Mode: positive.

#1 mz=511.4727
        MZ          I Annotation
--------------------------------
    55.055          7    C4H7+
    57.071         82    C4H9+
    71.086        100   C5H11+
    72.090          3
    83.050          6   C5H7O+
    85.102         62   C6H13+
    99.118          8   C7H15+
   101.060         38  C5H9O2+
   111.045         33  C6H7O2+
   113.133          3
   127.149          3
   129.055         44  C6H9O3+
   147.065         34 C6H11O4+
   311.259         22 C19H35O3+
   312.262          3
   329.269          4 C19H37O4+ (loss of C13H26)
Result: Ion formula C32H63O4+; adduct and structure open. Likely class: Fatty Acyls. Estimated probability 0.98. Eluted at 10.3 min.

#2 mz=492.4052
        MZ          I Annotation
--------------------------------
    57.071          6    C4H9+
    59.061          8
    60.082          4
    71.086         11   C5H11+
    85.102         22   C6H13+
    88.113          5
   102.128        100
   149.024         15  C8H5O3+
Result: Ion formula C30H54NO4+; adduct and structure open. Estimated probability 0.97. Eluted at 10.3 min.

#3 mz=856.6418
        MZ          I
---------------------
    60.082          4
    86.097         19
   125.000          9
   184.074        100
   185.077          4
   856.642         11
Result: Unassigned. Eluted at 10.3 min.

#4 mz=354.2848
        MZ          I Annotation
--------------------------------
    59.050         21   C3H7O+
    87.045         12  C4H7O2+
   101.097          3
   103.076        100 C5H11O2+
   104.079          3
   119.071          3
   163.133          3
   175.133          6 C9H19O3+ (loss of C8H21NO3)
Result: Likely formula C17H36O6 ([M+NH4]+, ion C17H40NO6+). Likely class: Organooxygen compounds. Estimated probability 0.95. Eluted at 10.5 min.
Candidates for C17H36O6 [M+NH4]+, with the chance of each: CCCCOCCOCCOCOCCOCCOCCCC (42%); something else (58%)

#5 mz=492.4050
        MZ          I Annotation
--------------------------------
    57.071          4    C4H9+
    59.061          9
    71.086          8   C5H11+
    85.102         17   C6H13+
    88.113          4
   102.128        100
   103.132          4
   149.024         12  C8H5O3+
Result: Ion formula C30H54NO4+; adduct and structure open. Likely class: Benzene and substituted derivatives. Estimated probability 0.97. Eluted at 10.5 min.

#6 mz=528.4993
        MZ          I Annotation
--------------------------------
    57.071         75    C4H9+
    59.061         18
    71.086        100   C5H11+
    83.050          7   C5H7O+
    85.102         68   C6H13+
    88.113          8
    99.117          9   C7H15+
   101.060         40  C5H9O2+
   111.045         42  C6H7O2+
   113.133          9   C8H17+
   127.148          4   C9H19+
   129.055         53  C6H9O3+
   147.066         29 C6H11O4+
   311.258         40
   312.262          5
   329.270         20 C19H37O4+ (loss of C13H29N)
   511.475         17 C32H63O4+ (loss of NH3)
Result: Ion formula C32H66NO4+; adduct and structure open. Estimated probability 0.95. Eluted at 10.3 min.

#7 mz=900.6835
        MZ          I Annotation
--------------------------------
    86.097         19  C5H12N+
   125.000         10 C2H6O4P+
   184.074        100 C5H15NO4P+
   650.587          4
   833.653          6
   900.685         11 C54H95NO7P+ (precursor)
Result: Ion formula C54H95NO7P+; adduct and structure open. Likely class: Glycerophospholipids. Estimated probability 0.93. Eluted at 10.5 min.

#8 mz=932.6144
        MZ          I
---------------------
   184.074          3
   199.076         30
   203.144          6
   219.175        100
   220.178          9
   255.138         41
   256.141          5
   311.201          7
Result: Unknown. Eluted at 10.4 min.

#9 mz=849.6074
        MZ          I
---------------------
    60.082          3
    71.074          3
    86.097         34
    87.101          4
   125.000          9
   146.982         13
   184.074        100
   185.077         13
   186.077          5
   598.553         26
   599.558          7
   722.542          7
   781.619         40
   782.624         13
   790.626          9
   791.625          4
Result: Unassigned. Eluted at 10.3 min.

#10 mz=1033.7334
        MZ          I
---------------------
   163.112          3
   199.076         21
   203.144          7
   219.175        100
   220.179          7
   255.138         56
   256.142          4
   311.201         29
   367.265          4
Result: Not annotated. Eluted at 10.5 min.

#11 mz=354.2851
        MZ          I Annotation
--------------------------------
    59.050         22   C3H7O+
    87.045         11  C4H7O2+
   101.097          3
   103.076        100 C5H11O2+
   104.079          4
   119.071          3
   175.133          6 C9H19O3+ (loss of C8H21NO3)
Result: Likely formula C17H36O6 ([M+NH4]+, ion C17H40NO6+). Likely class: Organooxygen compounds. Estimated probability 0.95. Eluted at 10.3 min.
Candidates for C17H36O6 [M+NH4]+, with the chance of each: CCCCOCCOCCOCOCCOCCOCCCC (42%); something else (58%)

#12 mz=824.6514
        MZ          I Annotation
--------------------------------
    60.082          3
    86.097         16  C5H12N+
   125.000         11 C2H6O4P+
   184.074        100 C5H15NO4P+
   824.652         12 C48H91NO7P+ (precursor)
Result: Lipid: PC O-40:4 (C48H90NO7P, [M+H]+). Eluted at 10.3 min.

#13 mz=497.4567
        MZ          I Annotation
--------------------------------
    55.055          5    C4H7+
    57.071         81    C4H9+
    71.086        100   C5H11+
    83.050         10   C5H7O+
    85.102         73   C6H13+
    86.105          4
    99.118         12   C7H15+
   101.060         50  C5H9O2+
   111.045         44  C6H7O2+
   113.133          4
   129.055         56  C6H9O3+
   147.065         35 C6H11O4+
   297.242         20
   311.259         16 C19H35O3+ (loss of C12H26O)
Result: Ion formula C31H61O4+; adduct and structure open. Estimated probability 0.99. Eluted at 10.4 min.

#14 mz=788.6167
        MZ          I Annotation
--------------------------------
    86.097         15  C5H12N+
   125.000          9 C2H6O4P+
   184.074        100 C5H15NO4P+
   788.617         15 C44H87NO8P+ (precursor)
Result: PC 36:1, C44H86NO8P, [M+H]+; phosphatidylcholine by its class-specific fragments. Eluted at 10.4 min.

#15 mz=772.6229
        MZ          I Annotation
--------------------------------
    60.082          4
    86.097         15  C5H12N+
   125.000          8 C2H6O4P+
   184.074        100 C5H15NO4P+
   185.077          4
   772.623         10 C44H87NO7P+ (precursor)
Result: [M+H]+ of PC O-36:2, C44H86NO7P (rule-based lipid annotation). Eluted at 10.4 min.

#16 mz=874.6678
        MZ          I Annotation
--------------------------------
    86.097         18  C5H12N+
   125.000         10 C2H6O4P+
   184.074        100 C5H15NO4P+
   874.671         10 C52H93NO7P+ (precursor)
Result: ether phosphatidylcholine; PC O-44:7; C52H92NO7P; [M+H]+. Eluted at 10.3 min.

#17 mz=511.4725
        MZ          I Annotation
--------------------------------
    55.055          7    C4H7+
    57.071         87    C4H9+
    71.086        100   C5H11+
    83.050         10   C5H7O+
    85.102         69   C6H13+
    99.118          7   C7H15+
   101.060         47  C5H9O2+
   111.045         41  C6H7O2+
   113.133         10   C8H17+
   129.055         52  C6H9O3+
   147.065         35 C6H11O4+
   311.259         26 C19H35O3+
   329.270         10 C19H37O4+ (loss of C13H26)
Result: Ion formula C32H63O4+; adduct and structure open. Likely class: Fatty Acyls. Estimated probability 0.98. Eluted at 10.4 min.

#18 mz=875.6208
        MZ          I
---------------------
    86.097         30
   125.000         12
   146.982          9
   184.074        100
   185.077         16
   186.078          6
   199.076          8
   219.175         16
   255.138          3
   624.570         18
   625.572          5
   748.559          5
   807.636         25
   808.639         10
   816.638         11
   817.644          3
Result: No confident match or formula. Eluted at 10.5 min.

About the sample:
Species: Homo sapiens
Preparation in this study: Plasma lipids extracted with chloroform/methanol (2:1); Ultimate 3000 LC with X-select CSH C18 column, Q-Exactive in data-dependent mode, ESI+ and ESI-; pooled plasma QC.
Extract: chloroform/methanol (2:1)
Material: plasma
Study: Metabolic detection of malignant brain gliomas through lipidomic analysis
